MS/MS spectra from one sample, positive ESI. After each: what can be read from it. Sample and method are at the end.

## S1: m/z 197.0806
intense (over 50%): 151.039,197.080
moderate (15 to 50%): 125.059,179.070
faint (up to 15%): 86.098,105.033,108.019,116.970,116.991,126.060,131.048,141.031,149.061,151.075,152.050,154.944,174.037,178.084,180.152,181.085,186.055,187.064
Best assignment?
Likely formula C10H12O4 ([M+H]+, ion C10H13O4+). Observed at 119 s.
Assigned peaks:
- 197.080 C10H13O4+ (precursor)
- 179.070 C10H11O3+ (H2O lost)
- 151.075 C9H11O2+ (CH2O2 lost)
- 151.039 C8H7O3+ (C2H6O lost)
- 149.061 C9H9O2+ (CH4O2 lost)
- 125.059 C7H9O2+ (C3H4O2 lost)
- 105.033 C7H5O+ (C3H8O3 lost)
Structure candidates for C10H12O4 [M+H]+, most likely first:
- 0.34 beta-Hydroxypropiovanillone, COc1cc(C(=O)CCO)ccc1O
- 0.07 Ethyl vanillate, CCOC(=O)c1ccc(O)c(OC)c1
- 0.03 2,4'-dihydroxy-3'-methoxypropiophenone, COc1cc(C(=O)C(C)O)ccc1O
- 0.56 other

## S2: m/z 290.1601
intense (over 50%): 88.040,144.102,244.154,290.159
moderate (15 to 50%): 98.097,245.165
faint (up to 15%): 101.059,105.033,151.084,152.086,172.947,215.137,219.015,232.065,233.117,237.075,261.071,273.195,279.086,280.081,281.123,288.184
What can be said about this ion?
Ion formula C13H24NO6+; adduct and structure open. Observed at 140 s.
Assigned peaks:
- 290.159 C13H24NO6+ (precursor)
- 244.154 C12H22NO4+ (CH2O2 lost)
- 144.102 C7H14NO2+
- 105.033 C7H5O+
- 101.059 C5H9O2+
- 98.097 C6H12N+
- 88.040 C3H6NO2+

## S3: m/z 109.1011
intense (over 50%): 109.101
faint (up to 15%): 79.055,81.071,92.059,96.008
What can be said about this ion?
Ion formula C8H13+; adduct and structure open. Observed at 250 s.
Assigned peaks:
- 109.101 C8H13+ (precursor)
- 81.071 C6H9+ (C2H4 lost)
- 79.055 C6H7+ (C2H6 lost)

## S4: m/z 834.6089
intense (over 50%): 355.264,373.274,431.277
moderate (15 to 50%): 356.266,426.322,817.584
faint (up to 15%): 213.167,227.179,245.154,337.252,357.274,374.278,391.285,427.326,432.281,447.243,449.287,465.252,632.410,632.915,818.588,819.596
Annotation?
Ion formula C48H84NO10+; adduct and structure open. Class: Steroids and steroid derivatives. Observed at 271 s.
Assigned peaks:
- 818.588 C48H82O10+•
- 817.584 C48H81O10+ (NH3 lost)
- 426.322 C24H44NO5+
- 373.274 C24H37O3+
- 355.264 C24H35O2+

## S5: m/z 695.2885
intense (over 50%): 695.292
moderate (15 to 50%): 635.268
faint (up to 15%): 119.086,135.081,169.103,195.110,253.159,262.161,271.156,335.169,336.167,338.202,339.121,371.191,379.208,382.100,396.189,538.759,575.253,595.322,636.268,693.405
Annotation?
Ion formula C32H48NaO15+; adduct and structure open. Observed at 286 s.
Assigned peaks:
- 695.292 C32H48NaO15+ (precursor)
- 635.268 C30H44NaO13+ (C2H4O2 lost)
- 371.191 C15H31O10+
- 339.121 C18H20NaO5+
- 253.159 C18H21O+
- 135.081 C9H11O+
- 119.086 C9H11+

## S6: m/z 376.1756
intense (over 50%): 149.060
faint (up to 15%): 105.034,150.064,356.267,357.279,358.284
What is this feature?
[M+NH4]+ of C20H22O6: Triethylene glycol dibenzoate, O=C(OCCOCCOCCOC(=O)c1ccccc1)c1ccccc1. Class: Benzene and substituted derivatives. Observed at 319 s.
Assigned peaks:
- 149.060 C9H9O2+ (*CCOC(=O)c1ccccc1)
- 105.034 C7H5O+ benzoyl
Structure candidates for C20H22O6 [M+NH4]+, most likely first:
- 0.96 Triethylene glycol dibenzoate, O=C(OCCOCCOCCOC(=O)c1ccccc1)c1ccccc1
- 0.04 other

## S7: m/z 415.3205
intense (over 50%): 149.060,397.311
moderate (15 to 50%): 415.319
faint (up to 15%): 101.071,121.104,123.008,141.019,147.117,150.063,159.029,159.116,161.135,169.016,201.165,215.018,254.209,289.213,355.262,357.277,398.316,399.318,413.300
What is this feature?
Ion formula C27H43O3+; adduct and structure open. Observed at 320 s.
Assigned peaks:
- 415.319 C27H43O3+ (precursor)
- 397.311 C27H41O2+ (H2O lost)
- 201.165 C15H21+
- 149.060 C9H9O2+
- 147.117 C11H15+

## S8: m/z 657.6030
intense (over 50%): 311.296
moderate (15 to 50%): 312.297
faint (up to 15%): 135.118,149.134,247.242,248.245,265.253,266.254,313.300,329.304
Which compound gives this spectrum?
Ion formula C40H81O6+; adduct and structure open. Class: Fatty Acyls. Observed at 454 s.
Assigned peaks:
- 311.296 C20H39O2+
- 265.253 C18H33O+
- 247.242 C18H31+

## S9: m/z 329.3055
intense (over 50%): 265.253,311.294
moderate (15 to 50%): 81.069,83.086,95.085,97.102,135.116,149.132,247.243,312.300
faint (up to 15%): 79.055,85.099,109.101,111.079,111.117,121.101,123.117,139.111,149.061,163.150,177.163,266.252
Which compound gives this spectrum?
Likely formula C20H40O3 ([M+H]+, ion C20H41O3+). Observed at 455 s.
Assigned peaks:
- 311.294 C20H39O2+ (H2O lost)
- 265.253 C18H33O+ (C2H8O2 lost)
- 247.243 C18H31+ (C2H10O3 lost)
- 177.163 C13H21+
- 149.132 C11H17+
- 139.111 C9H15O+
- 123.117 C9H15+
- 121.101 C9H13+
- 111.117 C8H15+
- 109.101 C8H13+
- 97.102 C7H13+
- 95.085 C7H11+
- 83.086 C6H11+
- 81.069 C6H9+
- 79.055 C6H7+
Structure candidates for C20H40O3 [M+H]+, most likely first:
- 0.09 ethyl 12-hydroxyoctadecanoate, CCCCCCC(O)CCCCCCCCCCC(=O)OCC
- 0.07 ethyl 10-hydroxyoctadecanoate, CCCCCCCCC(O)CCCCCCCCC(=O)OCC
- 0.06 ethyl 9-hydroxyoctadecanoate, CCCCCCCCCC(O)CCCCCCCC(=O)OCC
- 0.78 other

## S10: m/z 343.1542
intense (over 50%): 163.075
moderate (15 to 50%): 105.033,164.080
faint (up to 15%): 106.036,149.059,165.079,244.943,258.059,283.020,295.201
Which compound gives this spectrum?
Ion formula C20H23O5+; adduct and structure open. Another ion of the same compound would help confirm this. Observed at 776 s.
Assigned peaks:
- 163.075 C10H11O2+
- 105.033 C7H5O+

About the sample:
Species: Homo sapiens
Mass spectrometer: maXis
Sample: material: feces
Project: Danone fermentation study
MassIVE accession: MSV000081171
